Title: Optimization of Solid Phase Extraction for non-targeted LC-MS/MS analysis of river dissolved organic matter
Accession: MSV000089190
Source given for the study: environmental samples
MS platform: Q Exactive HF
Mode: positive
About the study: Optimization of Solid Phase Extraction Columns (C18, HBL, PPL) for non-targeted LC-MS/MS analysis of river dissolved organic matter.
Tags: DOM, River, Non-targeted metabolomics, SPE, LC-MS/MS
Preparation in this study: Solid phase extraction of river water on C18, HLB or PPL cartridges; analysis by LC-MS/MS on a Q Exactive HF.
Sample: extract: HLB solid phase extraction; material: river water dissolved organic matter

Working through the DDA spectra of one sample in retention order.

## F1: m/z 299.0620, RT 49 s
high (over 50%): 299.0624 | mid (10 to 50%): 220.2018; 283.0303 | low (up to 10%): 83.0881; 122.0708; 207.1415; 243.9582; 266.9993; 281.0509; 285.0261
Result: No annotation.

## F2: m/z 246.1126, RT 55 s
high (over 50%): 185.0836 [C12H11NO+•]; 186.0912 [C12H12NO+ (C2H4O2 lost)]; 246.1119 [precursor] | mid (10 to 50%): 168.0811 [C12H10N+ (C2H6O3 lost)]; 184.0754 [C12H10NO+ (C2H6O2 lost)] | low (up to 10%): 51.0651; 51.9294; 59.9772; 130.0863 [C6H12NO2+ (C8H4O lost)]; 222.0276
Result: The ion is C14H16NO3+. Estimated probability 0.99.

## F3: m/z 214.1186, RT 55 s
high (over 50%): 101.0601 [C5H9O2+ (C4H7N3O lost)]; 154.0975 [C7H12N3O+ (C2H4O2 lost)]; 182.0928 [C8H12N3O2+ (CH4O lost)]; 214.1187 [precursor] | mid (10 to 50%): 59.0498 [C3H7O+ (C6H9N3O2 lost)] | low (up to 10%): 55.9349; 84.9600; 86.0607 [C4H8NO+ (C5H8N2O2 lost)]; 95.0494 [C6H7O+ (C3H9N3O2 lost)]; 102.0010; 137.0708 [C7H9N2O+ (C2H7NO2 lost)]; 141.0006; 158.0267
Result: C9H16N3O3+; most likely C9H15N3O3 as [M+H]+. No structure assigned. Estimated probability 0.96.

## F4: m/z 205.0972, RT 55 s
high (over 50%): 205.0968 [precursor] | mid (10 to 50%): 80.0501 [C5H6N+ (C6H7NO2 lost)]; 174.0550 [C10H8NO2+ (CH5N lost)] | low (up to 10%): 53.9899; 55.0187 [C3H3O+ (C8H10N2O lost)]; 55.9349; 57.0708 [C4H9+ (C7H4N2O2 lost)]; 128.9508; 141.0551; 149.0241; 163.0745; 187.0866 [C11H11N2O+ (H2O lost)]
Result: C11H13N2O2+; most likely C11H12N2O2 as [M+H]+. No structure assigned. Estimated probability 0.91.

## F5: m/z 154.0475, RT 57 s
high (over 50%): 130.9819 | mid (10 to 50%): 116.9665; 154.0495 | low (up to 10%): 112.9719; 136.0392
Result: Unknown.

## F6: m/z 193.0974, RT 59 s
high (over 50%): 86.0605 [C4H8NO+ (C6H5NO lost)]; 193.0974 [precursor] | mid (10 to 50%): 108.0447 [C6H6NO+ (C4H7NO lost)] | low (up to 10%): 55.0186 [C3H3O+ (C7H10N2O lost)]; 96.0448 [C5H6NO+ (C5H7NO lost)]; 98.0606 [C5H8NO+ (C5H5NO lost)]; 119.0860 [C9H11+ (CH2N2O2 lost)]; 126.0552 [C6H8NO2+ (C4H5N lost)]; 151.0751; 175.0160; 175.0878 [C10H11N2O+ (H2O lost)]
Result: The ion is C10H13N2O2+. Estimated probability 0.96.

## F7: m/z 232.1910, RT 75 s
high (over 50%): 88.0763 [C4H10NO+ (C8H16O2 lost)]; 232.1909 [precursor] | mid (10 to 50%): 70.0656 [C4H8N+ (C8H18O3 lost)]; 150.1126 [C6H16NO3+ (C6H10 lost)]; 174.1277; 214.1801 [C12H24NO2+ (H2O lost)] | low (up to 10%): 57.0701 [C4H9+ (C8H17NO3 lost)]; 80.0593; 83.0859 [C6H11+ (C6H15NO3 lost)]; 85.0289 [C4H5O2+ (C8H21NO lost)]; 170.1538 [C10H20NO+ (C2H6O2 lost)]
Result: C12H26NO3+; most likely C12H25NO3 as [M+H]+. No structure assigned. Estimated probability 0.92.
Ranked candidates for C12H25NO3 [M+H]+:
- 2-[cyclohexyl-[2-(2-hydroxyethoxy)ethyl]amino]ethanol, OCCOCCN(CCO)C1CCCCC1 (0.48)
- other (0.52)

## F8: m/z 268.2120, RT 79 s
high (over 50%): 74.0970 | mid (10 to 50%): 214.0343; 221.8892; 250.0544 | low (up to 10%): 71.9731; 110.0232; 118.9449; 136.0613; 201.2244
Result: Not annotated.

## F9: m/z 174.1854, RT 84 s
high (over 50%): 174.1854 [precursor] | mid (10 to 50%): 118.1231 [C6H16NO+ (C4H8 lost)]; 132.0809 | low (up to 10%): 55.0185; 57.0705 [C4H9+ (C6H15NO lost)]; 58.0658 [C3H8N+ (C7H16O lost)]; 62.0606 [C2H8NO+ (C8H16 lost)]; 100.1124 [C6H14N+ (C4H10O lost)]; 118.0657; 144.0808; 145.0888; 156.1750 [C10H22N+ (H2O lost)]; 158.0971; 159.1040
Result: C10H24NO+; most likely C10H23NO as [M+H]+. No structure assigned. Class: Organonitrogen compounds. Estimated probability 0.98.
Ranked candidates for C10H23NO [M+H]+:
- 2-(dibutylamino)ethanol, CCCCN(CCO)CCCC (0.30)
- 2-[bis(2-methylpropyl)amino]ethanol, CC(C)CN(CCO)CC(C)C (0.12)
- other (0.58)

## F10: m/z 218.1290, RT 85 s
high (over 50%): 56.0502 [C3H6N+ (C9H10N2O lost)] | mid (10 to 50%): 97.0765 [C5H9N2+ (C7H7NO lost)]; 166.9457; 194.9416; 212.9513 | low (up to 10%): 58.0659 [C3H8N+ (C9H8N2O lost)]; 70.0656; 91.0548 [C7H7+ (C5H9N3O lost)]; 99.0919 [C5H11N2+ (C7H5NO lost)]; 114.1276; 159.0914 [C10H11N2+ (C2H5NO lost)]; 184.9569; 187.0865 [C11H11N2O+ (CH5N lost)]
Result: [M+H]+ of C12H15N3O: Noramidopyrine, CNc1c(C)n(C)n(-c2ccccc2)c1=O. Class: Azoles. Estimated probability 0.90.
Ranked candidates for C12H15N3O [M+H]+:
- Noramidopyrine, CNc1c(C)n(C)n(-c2ccccc2)c1=O (0.90)
- other (0.10)

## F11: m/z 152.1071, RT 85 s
high (over 50%): 91.0547 [C7H7+ (C2H7NO lost)] | mid (10 to 50%): 152.1069 [precursor] | low (up to 10%): 134.0600
Result: The ion is C9H14NO+. Estimated probability 1.00.

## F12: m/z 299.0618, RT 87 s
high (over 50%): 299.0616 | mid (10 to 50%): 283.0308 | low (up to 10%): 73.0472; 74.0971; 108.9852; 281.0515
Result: Unknown.

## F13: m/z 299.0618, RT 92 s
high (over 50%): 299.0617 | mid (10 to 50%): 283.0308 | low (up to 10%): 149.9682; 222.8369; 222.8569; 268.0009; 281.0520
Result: Not annotated.

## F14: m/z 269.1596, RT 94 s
high (over 50%): 57.0342 [C3H5O+]; 89.0602 [C4H9O2+ (C7H16O5 lost)]; 101.0602 [C5H9O2+ (C6H16O5 lost)] | mid (10 to 50%): 59.0498 [C3H7O+]; 145.0860 [C7H13O3+ (C4H12O4 lost)] | low (up to 10%): 87.0446 [C4H7O2+ (C7H18O5 lost)]; 107.0704; 133.0861; 163.0963; 222.8021
Result: C11H25O7+; most likely C11H24O7 as [M+H]+. No structure assigned. Estimated probability 1.00.
Ranked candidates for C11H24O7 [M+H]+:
- 1,3-bis[2-(2-hydroxyethoxy)ethoxy]propan-2-ol, OCCOCCOCC(O)COCCOCCO (0.21)
- 2-[2-[2,3-bis(2-hydroxyethoxy)propoxy]ethoxy]ethanol, OCCOCCOCC(COCCO)OCCO (0.09)
- 2-[2-[1,3-bis(2-hydroxyethoxy)propan-2-yloxy]ethoxy]ethanol, OCCOCCOC(COCCO)COCCO (0.07)
- OCCOCCOCC(CO)OCCOCCO (in silico) (0.03)
- other (0.60)

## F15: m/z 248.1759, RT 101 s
high (over 50%): 99.0921 [C5H11N2+ (C9H11NO lost)] | mid (10 to 50%): 248.1733 [precursor] | low (up to 10%): 56.0499; 70.0653 [C4H8N+ (C10H14N2O lost)]; 217.0946; 218.2768; 230.1024
Result: C14H22N3O+; most likely C14H21N3O as [M+H]+. No structure assigned. Estimated probability 0.98.
Ranked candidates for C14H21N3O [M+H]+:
- N-(2,6-dimethylphenyl)-2-piperazin-1-ylacetamide, Cc1cccc(C)c1NC(=O)CN1CCNCC1 (0.49)
- other (0.51)

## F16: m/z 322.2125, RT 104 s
high (over 50%): 143.1180 [C7H15N2O+ (C10H13NO2 lost)]; 173.1283 [C8H17N2O2+ (C9H11NO lost)]; 322.2118 [precursor] | mid (10 to 50%): 70.0657 [C4H8N+]; 98.0842; 221.1385; 299.0607 | low (up to 10%): 57.0706 [C4H9+]; 178.9785; 218.0822
Result: [M+H]+ of C17H27N3O3: O-Desarylranolazine, Cc1cccc(C)c1NC(=O)CN1CCN(CC(O)CO)CC1. Class: Benzene and substituted derivatives. Estimated probability 0.95.
Ranked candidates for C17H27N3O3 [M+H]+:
- O-Desarylranolazine, Cc1cccc(C)c1NC(=O)CN1CCN(CC(O)CO)CC1 (0.95)
- other (0.05)

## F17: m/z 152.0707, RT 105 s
high (over 50%): 110.0603 [C6H8NO+ (C2H2O lost)]; 152.0704 [precursor] | mid (10 to 50%): 91.0546 [C7H7+ (CH3NO2 lost)] | low (up to 10%): 82.0651 [C5H8N+ (C3H2O2 lost)]; 96.0443 [C5H6NO+ (C3H4O lost)]; 96.0807 [C6H10N+ (C2O2 lost)]; 124.0754 [C7H10NO+ (CO lost)]; 124.0850; 134.0596 [C8H8NO+ (H2O lost)]; 135.0297
Result: The ion is C8H10NO2+. Estimated probability 1.00.

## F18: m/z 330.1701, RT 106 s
high (over 50%): 312.1591 [C19H22NO3+ (H2O lost)] | mid (10 to 50%): 57.0341 [C3H5O+]; 89.0602; 101.0601 [C5H9O2+]; 294.1489 [C19H20NO2+ (2 H2O lost)]; 330.1715 [precursor] | low (up to 10%): 59.0497; 74.0969 [C4H12N+]; 105.0426; 145.0857 [C7H13O3+ (C12H11NO lost)]; 253.1079; 271.1189
Result: C19H24NO4+; most likely C19H23NO4 as [M+H]+. No structure assigned. Estimated probability 0.95.
Ranked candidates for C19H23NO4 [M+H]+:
- Naloxol, C=CCN1CCC23c4c5ccc(O)c4OC2C(O)CCC3(O)C1C5 (0.24)
- C=CCN1CC2Cc3ccc(O)c4c3C3(C1)C(O4)C(O)CCC23O (0.06)
- C=CCN1CCC23C4=C5CC(=O)C(O)=C4OC2CCCC3(O)C1C5 (0.04)
- C=CCN1CCC23CC(=O)CCC2(O)C1Cc1ccc(O)c(O)c13 (0.04)
- Oc1ccc2c3c1OC1C(O)CCC4(O)C(C2)N(C2CC2)CCC314 (0.03)
- other (0.59)

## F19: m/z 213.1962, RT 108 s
high (over 50%): 137.1326 [C10H17+ (C2H8N2O lost)]; 196.1697 [C12H22NO+ (NH3 lost)]; 213.1960 [precursor] | mid (10 to 50%): 60.0450 [C2H6NO+ (C10H19N lost)]; 72.0448 [C3H6NO+ (C9H19N lost)]; 81.0706 [C6H9+ (C6H16N2O lost)]; 95.0856 [C7H11+ (C5H14N2O lost)]; 135.0915; 135.1168 [C10H15+ (C2H10N2O lost)]; 149.1072; 177.1028; 195.1126 | low (up to 10%): 88.0760 [C4H10NO+ (C8H15N lost)]; 163.0727
Result: The ion is C12H25N2O+. Estimated probability 0.99.

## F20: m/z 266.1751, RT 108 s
high (over 50%): 107.0494 [C7H7O+ (C8H17NO2 lost)]; 135.0805 [C9H11O+ (C6H13NO2 lost)] | mid (10 to 50%): 132.1020 [C6H14NO2+ (C9H10O lost)]; 266.1756 [precursor] | low (up to 10%): 72.0449; 87.0447 [C4H7O2+ (C11H17NO lost)]; 114.0915 [C6H12NO+ (C9H12O2 lost)]
Result: The ion is C15H24NO3+. Estimated probability 1.00.

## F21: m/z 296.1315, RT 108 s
high (over 50%): 88.0762 [C4H10NO+]; 164.0929; 281.1080 [C14H19NO3S+•]; 296.1316 [precursor] | mid (10 to 50%): 166.0447 [C9H10OS+•]; 181.0682 [C10H13OS+ (C5H9NO2 lost)] | low (up to 10%): 58.0659; 70.0657; 128.1071 [C7H14NO+ (C8H8O2S lost)]; 146.0723; 203.0517; 209.0625 [C11H13O2S+ (C4H9NO lost)]; 220.9949
Result: C15H22NO3S+; most likely C15H21NO3S as [M+H]+. No structure assigned. Estimated probability 0.97.
Ranked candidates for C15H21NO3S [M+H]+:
- CS(=O)c1ccc(C(=O)C(C)(C)N2CCOCC2)cc1 (in silico) (0.22)
- other (0.78)

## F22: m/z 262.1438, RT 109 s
high (over 50%): 171.0804 [C12H11O+ (C3H9NO2 lost)] | mid (10 to 50%): 140.0706 [C7H10NO2+ (C8H10O lost)]; 143.0856 [C11H11+ (C4H9NO3 lost)]; 155.0856 [C12H11+ (C3H9NO3 lost)]; 170.0960 [C12H12N+ (C3H8O3 lost)]; 244.1349; 262.1436 [precursor] | low (up to 10%): 80.0497; 88.0221; 128.0622; 153.0696 [C12H9+ (C3H11NO3 lost)]; 244.1624
Result: The ion is C15H20NO3+. Estimated probability 1.00.

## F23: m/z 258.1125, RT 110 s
high (over 50%): 258.1124 [precursor] | mid (10 to 50%): 108.0447 [C6H6NO+ (C9H10O2 lost)]; 137.0597 [C8H9O2+ (C7H7NO lost)]; 243.0895 [C14H13NO3+•] | low (up to 10%): 68.0502 [C4H6N+ (C11H10O3 lost)]; 122.0603 [C7H8NO+ (C8H8O2 lost)]; 126.0549 [C6H8NO2+ (C9H8O lost)]; 134.0600 [C8H8NO+ (C7H8O2 lost)]; 224.2531
Result: C15H16NO3+; most likely C15H15NO3 as [M+H]+. No structure assigned. Estimated probability 0.88.

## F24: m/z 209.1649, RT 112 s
high (over 50%): 96.0812 [C6H10N+ (C6H11NO lost)] | mid (10 to 50%): 69.0705 [C5H9+ (C7H12N2O lost)]; 89.0602; 113.1075 [C6H13N2+ (C6H8O lost)]; 124.0758 [C7H10NO+ (C5H11N lost)]; 203.9381; 209.1648 [precursor] | low (up to 10%): 59.0498 [C3H7O+ (C9H14N2 lost)]; 79.0549 [C6H7+ (C6H14N2O lost)]; 87.0446; 98.0605 [C5H8NO+ (C7H13N lost)]; 133.0862; 185.9278; 191.0471
Result: The ion is C12H21N2O+. Estimated probability 0.97.

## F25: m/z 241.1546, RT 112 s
high (over 50%): 138.0912 [C8H12NO+ (C4H9NO2 lost)]; 223.1446 [C12H19N2O2+ (H2O lost)] | mid (10 to 50%): 98.0603 [C5H8NO+ (C7H13NO2 lost)]; 113.0420; 241.1552 [precursor] | low (up to 10%): 69.0339 [C4H5O+ (C8H16N2O2 lost)]; 88.0737; 95.0858 [C7H11+ (C5H10N2O3 lost)]; 97.0644 [C6H9O+ (C6H12N2O2 lost)]; 126.1189; 148.9315; 156.1019 [C8H14NO2+ (C4H7NO lost)]
Result: C12H21N2O3+; most likely C12H20N2O3 as [M+H]+. No structure assigned. Estimated probability 0.87.

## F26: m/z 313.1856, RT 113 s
high (over 50%): 57.0342 [C3H5O+]; 89.0602 [C4H9O2+]; 101.0601 [C5H9O2+] | mid (10 to 50%): 59.0498 [C3H7O+]; 145.0860 [C7H13O3+ (C6H16O5 lost)] | low (up to 10%): 87.0446 [C4H7O2+]; 107.0705 [C4H11O3+]; 133.0860 [C6H13O3+ (C7H16O5 lost)]; 163.0966; 207.1228
Result: C13H29O8+; most likely C13H28O8 as [M+H]+. No structure assigned. Estimated probability 1.00.
Ranked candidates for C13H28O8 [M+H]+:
- OCCOCCOCCOCC(O)COCCOCCO (in silico) (0.13)
- OCCOCCOCCOCC(CO)OCCOCCO (0.08)
- OCCOCCOCC(COCCO)OCCOCCO (0.04)
- pentaerythritol ethoxylate (3/4 EO/OH), OCCOCC(COCCO)(COCCO)COCCO (0.03)
- other (0.72)

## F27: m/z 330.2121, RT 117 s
high (over 50%): 57.0342 [C3H5O+]; 89.0602 [C4H9O2+]; 101.0601 [C5H9O2+] | mid (10 to 50%): 74.0971; 133.0863 [C6H13O3+ (C7H19NO5 lost)]; 145.0860 [C7H13O3+ (C6H19NO5 lost)]; 207.1224; 238.0944; 257.0678; 313.1854 [C13H29O8+ (NH3 lost)] | low (up to 10%): 59.0499 [C3H7O+]; 107.0705 [C4H11O3+]; 219.8793; 219.9024
Result: C13H32NO8+; most likely C13H28O8 as [M+NH4]+. No structure assigned. Estimated probability 0.98.
Ranked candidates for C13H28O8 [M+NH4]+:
- OCCOCCOCCOCC(O)COCCOCCO (in silico) (0.16)
- OCCOCCOCCOCC(CO)OCCOCCO (0.04)
- pentaerythritol ethoxylate (3/4 EO/OH), OCCOCC(COCCO)(COCCO)COCCO (0.03)
- other (0.77)

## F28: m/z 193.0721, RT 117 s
high (over 50%): 193.0720 [precursor] | mid (10 to 50%): 152.0455 [C6H6N3O2+ (C2H3N lost)]; 180.0403 | low (up to 10%): 134.0347 [C6H4N3O+ (C2H5NO lost)]; 175.0157; 175.0614 [C8H7N4O+ (H2O lost)]
Result: The ion is C8H9N4O2+. Estimated probability 0.99.

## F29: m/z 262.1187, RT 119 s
high (over 50%): 120.0446 [C7H6NO+ (C6H10N2O2 lost)]; 220.1082 [C11H14N3O2+ (C2H2O lost)]; 244.1081 [C13H14N3O2+ (H2O lost)] | mid (10 to 50%): 56.0502 [C3H6N+]; 83.0609 [C4H7N2+ (C9H9NO3 lost)]; 99.0556 [C4H7N2O+ (C9H9NO2 lost)]; 104.0496 [C7H6N+ (C6H10N2O3 lost)]; 175.0866 [C10H11N2O+ (C3H5NO2 lost)]; 262.1161 [precursor] | low (up to 10%): 85.0765 [C4H9N2+ (C9H7NO3 lost)]; 127.0506 [C5H7N2O2+ (C8H9NO lost)]; 189.0659 [C10H9N2O2+ (C3H7NO lost)]; 202.0975 [C11H12N3O+ (C2H4O2 lost)]; 203.0818 [C11H11N2O2+ (C2H5NO lost)]
Result: C13H16N3O3+; most likely C13H15N3O3 as [M+H]+. No structure assigned. Estimated probability 0.99.
Ranked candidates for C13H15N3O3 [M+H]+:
- CC(=O)Nc1c(C)n(C)n(-c2cccc(O)c2)c1=O (in silico) (0.12)
- CC(=O)Nc1c(C)n(C)n(-c2ccccc2O)c1=O (in silico) (0.05)
- other (0.83)

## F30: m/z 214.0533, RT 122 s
high (over 50%): 154.0321 [C7H8NOS+ (C2H4O2 lost)] | mid (10 to 50%): 72.0562; 108.0446 [C6H6NO+ (C3H6O2S lost)]; 110.0602 [C6H8NO+ (C3H4O2S lost)]; 122.0603 [C7H8NO+ (C2H4O2S lost)]; 140.0707 [C7H10NO2+ (C2H2OS lost)]; 154.1338; 214.0531 [precursor] | low (up to 10%): 95.0859 [C7H11+ (C2HNO3S lost)]; 102.0010 [C3H4NOS+ (C6H8O2 lost)]; 136.0756 [C8H10NO+ (CH2O2S lost)]; 139.0079; 154.0860 [C8H12NO2+ (COS lost)]; 196.0964
Result: C9H12NO3S+; most likely C9H11NO3S as [M+H]+. No structure assigned. Estimated probability 0.79.

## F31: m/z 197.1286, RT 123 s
high (over 50%): 179.1181 [C10H15N2O+ (H2O lost)] | mid (10 to 50%): 98.0603 [C5H8NO+ (C5H9NO lost)]; 197.1299 [precursor] | low (up to 10%): 86.0605 [C4H8NO+ (C6H9NO lost)]; 95.0495
Result: The ion is C10H17N2O2+. Estimated probability 1.00.

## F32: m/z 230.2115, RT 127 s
high (over 50%): 127.1119 [C8H15O+ (C5H13NO lost)] | mid (10 to 50%): 85.0654 [C5H9O+ (C8H19NO lost)]; 230.2103 [precursor] | low (up to 10%): 57.0705 [C4H9+ (C9H19NO2 lost)]; 71.0496 [C4H7O+ (C9H21NO lost)]; 104.1073 [C5H14NO+ (C8H14O lost)]; 219.8769
Result: The ion is C13H28NO2+. Estimated probability 1.00.

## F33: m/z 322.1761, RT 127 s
high (over 50%): 181.0971 [C9H13N2O2+ (C7H11NO2 lost)] | mid (10 to 50%): 138.0911 [C8H12NO+ (C8H12N2O3 lost)]; 163.0866 [C9H11N2O+ (C7H13NO3 lost)]; 168.0657 [C8H10NO3+ (C8H14N2O lost)]; 185.0921 [C8H13N2O3+ (C8H11NO lost)] | low (up to 10%): 57.0175; 74.0971 [C4H12N+]; 108.0447 [C6H6NO+]; 124.0758 [C7H10NO+ (C9H14N2O3 lost)]; 216.1129 [C12H14N3O+ (C4H10O3 lost)]; 217.1207; 280.1531; 299.0600; 303.3312
Result: C16H24N3O4+ fits the precursor and fragments; [M+H]+ of C16H23N3O4. Structure not assigned.
